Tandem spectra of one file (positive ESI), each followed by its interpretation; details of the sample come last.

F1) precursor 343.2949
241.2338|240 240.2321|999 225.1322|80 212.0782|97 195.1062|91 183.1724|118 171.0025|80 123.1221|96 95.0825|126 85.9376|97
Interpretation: Composition C19H39N2O3+; not identified further. Likely class: Carboxylic acids and derivatives. Estimated probability 1.00. It comes off at 330 s.
Peak assignments: 240.2321: C15H30NO+ (C4H9NO2 lost)

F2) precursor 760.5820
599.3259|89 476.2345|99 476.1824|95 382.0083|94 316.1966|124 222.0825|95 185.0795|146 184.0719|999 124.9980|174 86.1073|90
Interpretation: phosphatidylcholine; PC 34:1; C42H82NO8P; [M+H]+. It comes off at 363 s.
Peak assignments: 184.0719: C9H12O4+•

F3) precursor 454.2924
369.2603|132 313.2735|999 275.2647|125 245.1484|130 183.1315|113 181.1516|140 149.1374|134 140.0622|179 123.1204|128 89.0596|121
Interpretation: Lipid: LPE 16:0 (C21H44NO7P, [M+H]+). It comes off at 398 s.
Peak assignments: 89.0596: C4H9O2+ | 313.2735: C19H37O3+ (C2H8NO4P lost)

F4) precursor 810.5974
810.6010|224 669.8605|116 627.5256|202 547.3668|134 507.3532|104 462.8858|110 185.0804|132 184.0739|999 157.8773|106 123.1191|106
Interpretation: Lipid: PC 38:4 (C46H84NO8P, [M+H]+). Only the total of carbons and double bonds is known. It comes off at 454 s.
Peak assignments: 184.0739: C5H15NO4P+ | 185.0804: C9H13O4+ | 810.6010: C46H85NO8P+ (precursor)

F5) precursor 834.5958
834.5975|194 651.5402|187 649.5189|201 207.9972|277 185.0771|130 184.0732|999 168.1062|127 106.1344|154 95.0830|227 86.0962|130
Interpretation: [M+H]+ of PC 40:6, C48H84NO8P (rule-based lipid annotation). It comes off at 589 s.
Peak assignments: 86.0962: C5H12N+ | 184.0732: C5H15NO4P+ | 834.5975: C48H85NO8P+ (precursor)

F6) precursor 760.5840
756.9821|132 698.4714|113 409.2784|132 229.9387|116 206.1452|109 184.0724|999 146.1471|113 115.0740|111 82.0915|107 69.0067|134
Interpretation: Level 3: PC 34:1 | C42H82NO8P | [M+H]+. Sum composition; the individual chains are not resolved. It comes off at 672 s.
Peak assignments: 184.0724: C5H15NO4P+

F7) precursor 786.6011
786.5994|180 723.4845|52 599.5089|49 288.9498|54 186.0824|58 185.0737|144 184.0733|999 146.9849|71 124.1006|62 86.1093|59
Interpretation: Composition C44H85NO8P+; not identified further. Estimated probability 1.00. It comes off at 789 s.
Peak assignments: 146.9849: C4H4O4P+ | 184.0733: C5H15NO4P+ | 786.5994: C44H85NO8P+ (precursor)

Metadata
Organism: Mus musculus
Mass spectrometer: maXis
Health: healthy
Method: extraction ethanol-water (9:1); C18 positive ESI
Extract: ethanol-water (9:1)
Genotype: germ free
Sex: female
Study: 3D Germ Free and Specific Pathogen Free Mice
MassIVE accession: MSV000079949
